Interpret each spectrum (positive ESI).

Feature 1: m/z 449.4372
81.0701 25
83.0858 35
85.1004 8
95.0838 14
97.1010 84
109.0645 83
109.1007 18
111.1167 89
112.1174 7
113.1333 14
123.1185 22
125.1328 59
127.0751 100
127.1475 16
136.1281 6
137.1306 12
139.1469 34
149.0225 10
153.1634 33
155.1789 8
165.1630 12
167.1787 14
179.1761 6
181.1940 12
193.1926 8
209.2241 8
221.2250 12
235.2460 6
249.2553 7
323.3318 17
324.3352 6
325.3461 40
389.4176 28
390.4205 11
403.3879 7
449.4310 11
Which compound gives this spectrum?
Best ion formula, uncertain: C30H57O2+. Estimated probability 0.76. Eluted at 17.5 min.
Peak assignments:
- 81.0701 C6H9+
- 83.0858 C6H11+
- 85.1004 C6H13+
- 97.1010 C7H13+
- 109.0645 C7H9O+
- 109.1007 C8H13+
- 111.1167 C8H15+
- 125.1328 C9H17+
- 127.0751 C7H11O2+
- 127.1475 C9H19+
- 139.1469 C10H19+
- 153.1634 C11H21+
- 155.1789 C11H23+
- 165.1630 C12H21+
- 167.1787 C12H23+
- 181.1940 C13H25+
- 221.2250 C16H29+
- 249.2553 C18H33+
- 325.3461 C22H45O+
- 449.4310 C30H57O2+ precursor

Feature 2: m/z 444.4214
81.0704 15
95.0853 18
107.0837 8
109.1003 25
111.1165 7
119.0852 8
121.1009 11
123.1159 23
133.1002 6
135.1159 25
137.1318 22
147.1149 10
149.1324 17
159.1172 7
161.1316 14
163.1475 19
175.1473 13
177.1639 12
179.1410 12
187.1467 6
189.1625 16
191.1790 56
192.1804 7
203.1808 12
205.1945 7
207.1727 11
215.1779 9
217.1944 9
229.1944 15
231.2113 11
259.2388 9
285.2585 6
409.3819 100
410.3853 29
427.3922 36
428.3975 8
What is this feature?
Likely formula C30H50O ([M+NH4]+, ion C30H54NO+). Likely class: Prenol lipids. Estimated probability 0.88. Eluted at 17.8 min.
Peak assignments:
- 81.0704 C6H9+
- 95.0853 C7H11+
- 109.1003 C8H13+
- 111.1165 C8H15+
- 119.0852 C9H11+
- 133.1002 C10H13+
- 137.1318 C10H17+
- 159.1172 C12H15+
- 161.1316 C12H17+
- 163.1475 C12H19+
- 175.1473 C13H19+
- 177.1639 C13H21+
- 187.1467 C14H19+
- 189.1625 C14H21+
- 191.1790 C14H23+
- 205.1945 C15H25+
- 207.1727 C14H23O+
- 215.1779 C16H23+
- 217.1944 C16H25+
- 229.1944 C17H25+
- 409.3819 C30H49+ (H2O + NH3 lost)
- 427.3922 C30H51O+ (NH3 lost)

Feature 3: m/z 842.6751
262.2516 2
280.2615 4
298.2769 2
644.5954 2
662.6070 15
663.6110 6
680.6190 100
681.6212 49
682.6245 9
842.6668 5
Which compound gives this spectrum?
Composition C48H92NO10+; not identified further. Estimated probability 0.96. Eluted at 17.5 min.
Peak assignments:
- 280.2615 C18H34NO+
- 662.6070 C42H80NO4+
- 680.6190 C42H82NO5+
- 842.6668 C48H92NO10+ precursor

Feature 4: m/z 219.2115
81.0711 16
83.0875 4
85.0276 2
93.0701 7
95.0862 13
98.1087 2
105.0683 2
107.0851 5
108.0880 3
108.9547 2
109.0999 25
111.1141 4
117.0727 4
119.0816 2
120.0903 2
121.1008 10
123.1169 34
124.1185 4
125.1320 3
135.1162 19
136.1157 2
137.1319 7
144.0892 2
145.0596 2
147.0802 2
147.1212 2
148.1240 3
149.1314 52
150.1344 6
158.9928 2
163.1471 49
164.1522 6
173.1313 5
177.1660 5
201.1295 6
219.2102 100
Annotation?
Composition C16H27+; not identified further. Estimated probability 1.00. Eluted at 17.5 min.
Peak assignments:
- 93.0701 C7H9+
- 107.0851 C8H11+
- 109.0999 C8H13+
- 125.1320 C9H17+ (C7H10 lost)
- 137.1319 C10H17+ (C6H10 lost)
- 163.1471 C12H19+ (C4H8 lost)
- 219.2102 C16H27+ precursor

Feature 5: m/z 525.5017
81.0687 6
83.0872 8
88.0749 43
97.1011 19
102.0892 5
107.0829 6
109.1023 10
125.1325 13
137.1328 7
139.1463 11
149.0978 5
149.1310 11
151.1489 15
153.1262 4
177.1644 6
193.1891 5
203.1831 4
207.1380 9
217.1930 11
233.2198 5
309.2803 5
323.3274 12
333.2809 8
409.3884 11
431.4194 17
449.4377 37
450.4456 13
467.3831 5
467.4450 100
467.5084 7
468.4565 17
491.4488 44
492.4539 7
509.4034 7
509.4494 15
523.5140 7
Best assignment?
Composition C32H65N2O3+; not identified further. Another ion of the same compound would help confirm this. Estimated probability 0.90. Eluted at 17.0 min.
Peak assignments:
- 81.0687 C6H9+
- 88.0749 C4H10NO+
- 97.1011 C7H13+
- 125.1325 C9H17+
- 137.1328 C10H17+
- 153.1262 C10H17O+
- 207.1380 C13H19O2+
- 217.1930 C16H25+
- 431.4194 C25H55N2O3+ (C7H10 lost)
- 467.4450 C30H59O3+ (C2H6N2 lost)

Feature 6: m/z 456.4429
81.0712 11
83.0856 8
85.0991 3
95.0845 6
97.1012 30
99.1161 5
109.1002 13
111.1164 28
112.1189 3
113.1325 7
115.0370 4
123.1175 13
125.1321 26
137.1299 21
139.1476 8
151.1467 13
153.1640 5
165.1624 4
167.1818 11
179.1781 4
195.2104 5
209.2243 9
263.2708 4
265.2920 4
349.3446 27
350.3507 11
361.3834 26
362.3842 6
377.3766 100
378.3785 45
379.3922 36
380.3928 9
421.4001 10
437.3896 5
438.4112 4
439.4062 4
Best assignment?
Likely formula C28H54O3 ([M+NH4]+, ion C28H58NO3+). Estimated probability 0.98. Eluted at 16.9 min.
Peak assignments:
- 83.0856 C6H11+
- 95.0845 C7H11+
- 97.1012 C7H13+
- 99.1161 C7H15+
- 109.1002 C8H13+
- 111.1164 C8H15+
- 113.1325 C8H17+
- 125.1321 C9H17+
- 139.1476 C10H19+
- 151.1467 C11H19+
- 153.1640 C11H21+
- 179.1781 C13H23+
- 195.2104 C14H27+
- 361.3834 C26H49+ (C2H9NO3 lost)
- 377.3766 C26H49O+ (C2H9NO2 lost)
- 379.3922 C26H51O+ (C2H7NO2 lost)
- 421.4001 C28H53O2+ (H2O + NH3 lost)

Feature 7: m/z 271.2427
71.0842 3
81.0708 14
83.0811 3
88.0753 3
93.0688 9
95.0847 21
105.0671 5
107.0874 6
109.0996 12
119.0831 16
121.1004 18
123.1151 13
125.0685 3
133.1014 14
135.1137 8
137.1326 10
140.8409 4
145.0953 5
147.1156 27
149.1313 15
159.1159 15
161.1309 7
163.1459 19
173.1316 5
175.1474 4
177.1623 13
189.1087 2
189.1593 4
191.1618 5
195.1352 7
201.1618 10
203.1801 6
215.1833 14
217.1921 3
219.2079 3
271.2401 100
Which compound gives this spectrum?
Composition C20H31+; not identified further. Estimated probability 1.00. Eluted at 17.7 min.
Peak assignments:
- 93.0688 C7H9+
- 95.0847 C7H11+
- 133.1014 C10H13+
- 137.1326 C10H17+
- 147.1156 C11H15+
- 159.1159 C12H15+
- 161.1309 C12H17+
- 173.1316 C13H17+ (C7H14 lost)
- 175.1474 C13H19+ (C7H12 lost)
- 177.1623 C13H21+ (C7H10 lost)
- 201.1618 C15H21+ (C5H10 lost)
- 271.2401 C20H31+ precursor

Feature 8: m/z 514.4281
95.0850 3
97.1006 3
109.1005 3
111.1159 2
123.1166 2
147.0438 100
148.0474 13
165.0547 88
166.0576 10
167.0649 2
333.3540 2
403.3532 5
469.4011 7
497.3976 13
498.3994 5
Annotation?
Precursor ion composition C33H56NO3+; no structure assigned. Eluted at 17.4 min.
Peak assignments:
- 147.0438 C9H7O2+
- 165.0547 C9H9O3+
- 403.3532 C27H47O2+
- 469.4011 C32H53O2+ (CH3NO lost)
- 497.3976 C33H53O3+ (NH3 lost)

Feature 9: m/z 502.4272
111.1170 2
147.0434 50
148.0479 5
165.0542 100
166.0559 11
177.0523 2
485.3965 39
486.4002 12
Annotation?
Composition C32H56NO3+; not identified further. Estimated probability 0.97. Eluted at 17.9 min.
Peak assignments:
- 147.0434 C9H7O2+
- 165.0542 C9H9O3+
- 485.3965 C32H53O3+ (NH3 lost)

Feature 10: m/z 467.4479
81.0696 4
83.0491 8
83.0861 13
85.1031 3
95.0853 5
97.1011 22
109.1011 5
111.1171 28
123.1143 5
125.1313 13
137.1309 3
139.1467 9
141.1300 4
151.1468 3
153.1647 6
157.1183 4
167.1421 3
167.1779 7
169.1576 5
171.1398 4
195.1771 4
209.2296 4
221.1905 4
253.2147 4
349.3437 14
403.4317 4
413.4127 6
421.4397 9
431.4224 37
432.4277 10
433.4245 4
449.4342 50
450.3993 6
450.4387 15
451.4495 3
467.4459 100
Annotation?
Composition C30H59O3+; not identified further. Estimated probability 0.96. May be an in-source fragment of scan 5. Eluted at 17.0 min.
Peak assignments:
- 81.0696 C6H9+
- 83.0491 C5H7O+
- 83.0861 C6H11+
- 95.0853 C7H11+
- 97.1011 C7H13+
- 109.1011 C8H13+
- 111.1171 C8H15+
- 125.1313 C9H17+
- 139.1467 C10H19+
- 151.1468 C11H19+
- 167.1421 C11H19O+
- 167.1779 C12H23+
- 169.1576 C11H21O+
- 253.2147 C16H29O2+
- 349.3437 C24H45O+
- 413.4127 C30H53+ (3 H2O lost)
- 421.4397 C29H57O+ (CH2O2 lost)
- 431.4224 C30H55O+ (2 H2O lost)
- 449.4342 C30H57O2+ (H2O lost)
- 467.4459 C30H59O3+ precursor

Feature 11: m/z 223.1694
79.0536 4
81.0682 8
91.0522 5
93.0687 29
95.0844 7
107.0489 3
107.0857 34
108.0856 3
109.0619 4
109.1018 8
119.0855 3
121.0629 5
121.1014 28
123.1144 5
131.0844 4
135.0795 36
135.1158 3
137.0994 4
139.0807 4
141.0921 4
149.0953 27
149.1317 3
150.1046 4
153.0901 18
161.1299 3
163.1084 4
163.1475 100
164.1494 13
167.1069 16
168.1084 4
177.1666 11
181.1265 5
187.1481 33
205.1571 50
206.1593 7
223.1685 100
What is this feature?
Composition C14H23O2+; not identified further. Estimated probability 1.00. Eluted at 17.9 min.
Peak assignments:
- 79.0536 C6H7+
- 93.0687 C7H9+
- 95.0844 C7H11+
- 107.0857 C8H11+
- 109.1018 C8H13+
- 135.0795 C9H11O+ (C5H12O lost)
- 149.0953 C10H13O+ (C4H10O lost)
- 153.0901 C9H13O2+ (C5H10 lost)
- 163.1475 C12H19+ (C2H4O2 lost)
- 167.1069 C10H15O2+ (C4H8 lost)
- 187.1481 C14H19+ (2 H2O lost)
- 205.1571 C14H21O+ (H2O lost)
- 223.1685 C14H23O2+ precursor

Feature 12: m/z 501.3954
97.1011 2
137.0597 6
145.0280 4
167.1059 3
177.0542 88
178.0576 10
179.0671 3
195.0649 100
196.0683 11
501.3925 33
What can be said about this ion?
Composition C32H53O4+; not identified further. Likely class: Cinnamic acids and derivatives. Estimated probability 0.91. Eluted at 17.5 min.
Peak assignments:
- 137.0597 C8H9O2+
- 145.0280 C9H5O2+
- 177.0542 C10H9O3+
- 195.0649 C10H11O4+
- 501.3925 C32H53O4+ precursor

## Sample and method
Species: Euphorbia hirta
Instrument: Maxis II q-TOF
Preparation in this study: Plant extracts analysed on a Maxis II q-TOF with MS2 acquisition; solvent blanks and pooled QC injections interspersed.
Sample: material: stem
Project: Various plant parts
Repository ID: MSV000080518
